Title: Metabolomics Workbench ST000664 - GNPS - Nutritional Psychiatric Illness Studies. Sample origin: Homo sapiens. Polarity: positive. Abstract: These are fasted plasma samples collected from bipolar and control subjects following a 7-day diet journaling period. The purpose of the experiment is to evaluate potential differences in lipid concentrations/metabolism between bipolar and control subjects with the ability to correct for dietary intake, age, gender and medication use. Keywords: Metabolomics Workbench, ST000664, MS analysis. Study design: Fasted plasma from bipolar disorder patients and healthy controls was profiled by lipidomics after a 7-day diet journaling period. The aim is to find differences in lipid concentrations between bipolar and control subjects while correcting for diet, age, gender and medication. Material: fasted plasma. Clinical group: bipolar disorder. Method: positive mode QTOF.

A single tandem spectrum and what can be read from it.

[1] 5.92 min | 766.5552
86.094[6.5] 184.072[95.8] 185.081[13.3] [C9H13O4+] 186.074[12.0] 542.494[13.6] 577.518[65.4] [C37H69O4+] 625.520[66.1] [C34H74O7P+] 666.486[42.2] [C38H69NO6P+] 703.575[15.5] 704.573[3.1] 707.474[12.4] 707.569[3.1] 708.533[28.0] 708.586[24.9] 725.542[100.0] 726.563[20.5] 752.547[19.2] [C39H79NO10P+] 756.550[16.1]
Interpretation: Level 4: C40H81NO10P+.
